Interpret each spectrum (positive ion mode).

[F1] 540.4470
89.0595   1.000, 123.1024   0.289, 133.0860   0.638, 177.1127   0.242, 256.2627   0.472 (C16H34NO+), 283.2626   0.223 (C18H35O2+), 284.2952   0.287, 311.2951   0.225
Annotation?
The ion is C28H62NO8+. (p = 0.97). Retention time: 17.2 min. CE 30.

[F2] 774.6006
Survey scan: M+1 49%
83.0854   0.058 (C6H11+), 85.1011   0.031, 95.0854   0.119 (C7H11+), 96.0889   0.036, 97.1010   0.061 (C7H13+), 109.1010   0.064 (C8H13+), 111.1172   0.041 (C8H15+), 123.1168   0.032, 184.0730   0.099 (C5H15NO4P+), 250.2533   0.037, 633.5828   0.089, 634.5851   0.375, 635.5884   1.000, 636.5938   0.036
Which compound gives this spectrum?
The ion is C43H85NO8P+. (p = 0.97). Retention time: 17.1 min. CE 30.

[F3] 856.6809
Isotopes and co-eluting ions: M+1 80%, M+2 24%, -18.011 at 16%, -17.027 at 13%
110.8932   0.182, 116.9199   0.216, 184.0727   1.000 (C5H15NO4P+), 197.0815   0.437, 310.6746   0.176, 694.6850   0.196 (C48H88NO+)
Best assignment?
The ion is best explained as C49H95NO8P+. Retention time: 17.2 min. CE 30.

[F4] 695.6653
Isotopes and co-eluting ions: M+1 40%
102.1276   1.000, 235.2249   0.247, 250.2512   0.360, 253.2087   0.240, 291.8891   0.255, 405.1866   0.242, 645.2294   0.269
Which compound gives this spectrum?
Unknown. Retention time: 17.2 min. CE 30.

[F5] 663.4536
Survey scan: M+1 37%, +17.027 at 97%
109.1186   0.037, 219.1416   0.036, 276.8111   0.036, 383.1412   0.044, 439.2028   0.313 (C26H32O4P+), 495.2658   1.000 (C30H40O4P+), 495.3569   0.050, 496.2708   0.104, 551.3279   0.643 (C34H48O4P+), 552.3301   0.061, 607.3901   0.279 (C38H56O4P+)
What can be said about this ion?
[M+H]+, C42H63O4P, CC(C)(C)c1ccc(OP(=O)(Oc2ccc(C(C)(C)C)cc2C(C)(C)C)Oc2ccc(C(C)(C)C)cc2C(C)(C)C)c(C(C)(C)C)c1, Tris(2,4-di-tert-butylphenyl)phosphate [level 2]. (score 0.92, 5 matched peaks). Retention time: 17.2 min. CE 30.

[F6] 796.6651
164.0078   0.139, 184.0734   0.144 (C9H12O4+•), 238.2524   0.194 (C16H32N+), 239.2562   0.075, 250.2522   1.000 (C17H32N+), 251.2556   0.433, 612.6140   0.089, 617.6069   0.280
What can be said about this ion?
Likely formula C47H89NO8 ([M+H]+, ion C47H90NO8+). (p = 0.95). Retention time: 17.2 min. CE 30.

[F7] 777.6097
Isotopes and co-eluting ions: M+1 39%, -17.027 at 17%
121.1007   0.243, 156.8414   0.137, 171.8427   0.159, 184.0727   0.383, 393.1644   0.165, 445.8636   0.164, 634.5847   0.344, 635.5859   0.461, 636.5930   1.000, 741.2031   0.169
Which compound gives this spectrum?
No annotation. Retention time: 17.2 min. CE 30.

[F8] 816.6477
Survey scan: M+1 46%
86.0963   0.032, 184.0732   1.000 (C5H15NO4P+), 250.2530   0.092 (C17H32N+), 251.2555   0.059
Identity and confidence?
Lipid: PC 38:1 (C46H90NO8P, [M+H]+). Retention time: 17.2 min. CE 30.

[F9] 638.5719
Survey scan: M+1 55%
83.0863   0.091 (C6H11+), 95.0859   0.132 (C7H11+), 97.0752   0.093, 109.1009   0.143 (C8H13+), 135.1174   0.136 (C10H15+), 221.9284   0.092, 250.2533   0.097 (C17H32N+), 265.2529   0.112 (C18H33O+), 325.2744   0.253, 339.2894   0.982 (C21H39O3+), 347.1756   0.095, 353.3036   0.203 (C22H41O3+), 603.5355   1.000
Annotation?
Level 3: DG 18:1_18:1 | C39H72O5 | [M+NH4]+. Retention time: 17.2 min. CE 30.

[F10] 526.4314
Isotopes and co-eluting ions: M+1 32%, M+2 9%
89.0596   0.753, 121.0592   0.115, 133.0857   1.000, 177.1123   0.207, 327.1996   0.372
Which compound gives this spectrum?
Likely formula C27H56O8 ([M+NH4]+, ion C27H60NO8+). Likely class: Organooxygen compounds. (p = 0.98). Retention time: 17.2 min. CE 30.
Structure candidates for C27H56O8 [M+NH4]+, most likely first: CCCCCCCCCCCCCOCCOCCOCCOCCOCCOCCOCCO, p=19%; CCCCCCCCCCCC(C)OCCOCCOCCOCCOCCOCCOCCO (in silico), p=10%; other, p=71%

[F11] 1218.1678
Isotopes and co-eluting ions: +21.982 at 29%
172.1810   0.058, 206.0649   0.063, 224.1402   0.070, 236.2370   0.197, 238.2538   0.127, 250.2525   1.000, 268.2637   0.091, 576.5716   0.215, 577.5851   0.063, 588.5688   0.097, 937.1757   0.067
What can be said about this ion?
Unknown. Retention time: 17.2 min. CE 30.

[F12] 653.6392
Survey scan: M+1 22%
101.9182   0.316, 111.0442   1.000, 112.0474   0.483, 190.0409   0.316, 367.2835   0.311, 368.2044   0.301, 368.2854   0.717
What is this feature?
No confident match or formula. Retention time: 17.2 min. CE 30.

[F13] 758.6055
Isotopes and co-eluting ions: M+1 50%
81.0702   0.051 (C6H9+), 83.0857   0.075 (C6H11+), 85.1010   0.407 (C6H13+), 93.0703   0.043 (C7H9+), 95.0857   0.114 (C7H11+), 97.1014   0.073 (C7H13+), 99.1167   0.047 (C7H15+), 107.0850   0.039, 109.1011   0.068 (C8H13+), 111.1166   0.053 (C8H15+), 123.1169   0.053 (C9H15+), 127.1479   0.044 (C9H19+), 184.0731   0.061 (C5H15NO4P+), 306.2798   0.039, 321.3152   0.055 (C22H41O+), 420.3239   0.064 (C22H47NO4P+), 617.5866   1.000 (C41H77O3+), 618.5913   0.084
Annotation?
The ion is C43H85NO7P+. (p = 0.99). Retention time: 17.1 min. CE 30.

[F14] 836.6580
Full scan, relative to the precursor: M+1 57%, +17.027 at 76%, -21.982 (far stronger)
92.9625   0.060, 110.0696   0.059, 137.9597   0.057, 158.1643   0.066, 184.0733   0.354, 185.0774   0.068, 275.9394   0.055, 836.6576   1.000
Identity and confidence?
Unknown. Retention time: 17.2 min. CE 30.

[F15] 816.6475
184.0732   1.000 (C5H15NO4P+), 185.0769   0.055
Which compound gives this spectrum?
Likely formula C46H90NO8P ([M+H]+, ion C46H91NO8P+). (p = 1.00). Retention time: 17.2 min. CE 30.

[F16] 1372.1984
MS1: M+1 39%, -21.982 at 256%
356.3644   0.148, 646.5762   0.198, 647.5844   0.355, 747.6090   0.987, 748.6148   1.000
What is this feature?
Not annotated. Retention time: 17.2 min. CE 30.

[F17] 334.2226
97.0648   1.000 (C6H9O+), 101.0590   0.616 (C5H9O2+), 113.0590   0.589 (C6H9O2+), 131.0700   0.530 (C6H11O3+), 171.9910   0.391
What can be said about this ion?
The ion is C16H32NO6+. (p = 0.95). Retention time: 17.2 min. CE 30.

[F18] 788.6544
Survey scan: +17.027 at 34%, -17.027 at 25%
184.0731   1.000 (C5H15NO4P+)
What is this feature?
ether phosphatidylcholine; PC O-37:1; C45H90NO7P; [M+H]+. Retention time: 17.2 min. CE 30.

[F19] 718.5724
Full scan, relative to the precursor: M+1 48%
95.0859   0.245 (C7H11+), 107.0872   0.151, 162.1899   0.149, 175.0522   0.155 (C7H12O3P+), 256.2401   0.165, 313.2736   0.384 (C19H37O3+), 327.2877   1.000 (C20H39O3+), 348.8894   0.173, 392.2962   0.174
Best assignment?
The ion is C40H81NO7P+. Likely class: Glycerophospholipids. (p = 0.99). Retention time: 17.2 min. CE 30.

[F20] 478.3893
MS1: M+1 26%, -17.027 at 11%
88.1118   1.000 (C5H14N+), 89.9023   0.089, 99.0440   0.089 (C5H7O2+), 297.7187   0.076
Identity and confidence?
The ion is C29H52NO4+. Likely class: Steroids and steroid derivatives. (p = 0.93). Retention time: 17.2 min. CE 30.

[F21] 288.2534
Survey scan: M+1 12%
88.0699   0.103, 88.0754   0.518 (C4H10NO+), 106.0861   1.000 (C4H12NO2+), 227.2011   0.119, 282.1908   0.092, 288.2528   0.152 (precursor)
Best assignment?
[M+H]+ of C16H33NO3: Lauryl diethanolamide, CCCCCCCCCCCC(=O)N(CCO)CCO, or an isomer much like it. (p = 0.98). Retention time: 17.2 min. CE 30.
Structure candidates for C16H33NO3 [M+H]+, most likely first: Lauryl diethanolamide, CCCCCCCCCCCC(=O)N(CCO)CCO, p=16%; other, p=84%

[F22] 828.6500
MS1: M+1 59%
95.0861   0.160 (C7H11+), 107.0856   0.155 (C8H11+), 109.1013   0.235 (C8H13+), 121.1008   0.105 (C9H13+), 123.1174   0.114 (C9H15+), 133.1014   0.101 (C10H13+), 135.1174   0.118 (C10H15+), 149.1317   0.128 (C11H17+), 158.8053   0.090, 171.8020   0.090, 184.0733   0.809 (C5H15NO4P+), 197.0806   1.000 (C10H13O4+), 231.1006   0.108 (C14H15O3+), 250.2525   0.113 (C17H32N+), 455.4756   0.107, 794.3403   0.095
Best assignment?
Formula only (level 4): ion C47H91NO8P+; adduct uncertain. Retention time: 17.1 min. CE 30.

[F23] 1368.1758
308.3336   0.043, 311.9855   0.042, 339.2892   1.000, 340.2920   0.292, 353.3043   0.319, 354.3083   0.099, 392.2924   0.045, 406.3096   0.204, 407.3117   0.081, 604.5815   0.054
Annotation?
Unknown. Retention time: 17.2 min. CE 30.

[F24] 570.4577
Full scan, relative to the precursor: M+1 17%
60.9946   0.132, 89.0594   1.000 (C4H9O2+), 95.0388   0.134, 133.0853   0.940 (C6H13O3+), 177.1126   0.305 (C8H17O4+), 230.1005   0.135, 255.1750   0.129, 341.7716   0.127, 371.2254   0.253
What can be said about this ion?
Likely formula C29H60O9 ([M+NH4]+, ion C29H64NO9+). (p = 0.93). Retention time: 17.2 min. CE 30.
Structure candidates for C29H60O9 [M+NH4]+, most likely first: CCCCCCCCCCCC(C)OCCOCCOCCOCCOCCOCCOCCOCCO, p=26%; CCCCCCCCCCCCCOCCOCCOCCOCCOCCOCCOCCOCCO, p=14%; CCCCCCCCCCC(CC)OCCOCCOCCOCCOCCOCCOCCOCCO (in silico), p=4%; CCCCCCC(CCCCCC)OCCOCCOCCOCCOCCOCCOCCOCCO (in silico), p=3%; other, p=53%

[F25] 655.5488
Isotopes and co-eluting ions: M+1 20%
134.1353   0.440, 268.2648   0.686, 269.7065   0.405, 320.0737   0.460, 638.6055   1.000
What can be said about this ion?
Unassigned. Retention time: 17.1 min. CE 30.

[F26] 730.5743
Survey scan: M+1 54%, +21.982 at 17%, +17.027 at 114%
91.0118   0.051, 95.0855   0.140 (C7H11+), 123.1175   0.070 (C9H15+), 184.0734   0.069 (C5H15NO4P+), 220.2049   0.057 (C15H26N+), 339.2893   1.000 (C21H39O3+), 392.2949   0.188 (C27H38NO+)
Best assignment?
The ion is C41H81NO7P+. (p = 1.00). Retention time: 17.2 min. CE 30.

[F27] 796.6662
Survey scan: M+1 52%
238.2527   0.177 (C16H32N+), 250.2529   1.000 (C17H32N+), 251.2578   0.048, 268.2632   0.083 (C17H34NO+), 384.3858   0.033, 604.6011   0.051 (C40H78NO2+), 616.6028   0.187 (C41H78NO2+), 618.6193   0.076, 634.6175   0.044
What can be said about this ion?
Likely formula C47H89NO8 ([M+H]+, ion C47H90NO8+). (p = 0.99). Retention time: 17.2 min. CE 30.

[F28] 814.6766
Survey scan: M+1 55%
184.0731   0.154 (C9H12O4+•), 238.2527   0.184 (C16H32N+), 250.2527   1.000 (C17H32N+), 268.2627   0.092 (C17H34NO+), 384.3839   0.038, 604.6000   0.065 (C40H78NO2+), 616.6016   0.251 (C41H78NO2+), 618.6138   0.049, 634.6109   0.088 (C41H80NO3+)
Best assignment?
Lipid HexCer 41:1;O3 (C47H91NO9, [M+H]+); chains and positions are not fixed. (p = 0.97). Retention time: 17.1 min. CE 30.

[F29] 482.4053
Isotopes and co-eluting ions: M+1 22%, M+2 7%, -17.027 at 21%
59.9244   0.150, 89.0594   1.000, 114.0236   0.145, 133.0851   0.761, 220.9664   0.152, 224.1312   0.140, 283.1748   0.315 (C12H27O7+), 347.3631   0.157
Annotation?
Likely formula C25H52O7 ([M+NH4]+, ion C25H56NO7+). Likely class: Organooxygen compounds. (p = 0.96). Retention time: 17.2 min. CE 30.
Structure candidates for C25H52O7 [M+NH4]+, most likely first: CCCCCCCCCCCCCOCCOCCOCCOCCOCCOCCO, p=30%; CCCCCCCCCCCC(C)OCCOCCOCCOCCOCCOCCO (in silico), p=4%; CC(C)CCCCCCCCCCOCCOCCOCCOCCOCCOCCO, p=3%; other, p=63%

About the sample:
Organism: Caenorhabditis elegans
Instrument: Thermo Orbitrap ID-X Tribrid
Study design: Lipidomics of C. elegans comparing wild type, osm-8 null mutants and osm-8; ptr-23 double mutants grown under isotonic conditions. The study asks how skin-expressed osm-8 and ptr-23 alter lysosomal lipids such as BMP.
Method: positive mode lipidomics, C18
Material: whole worms (day 1 adults)
Time: day 1 adult
Genotype: wild type
Medium: NGM plates with OP50, 51 mM NaCl
Data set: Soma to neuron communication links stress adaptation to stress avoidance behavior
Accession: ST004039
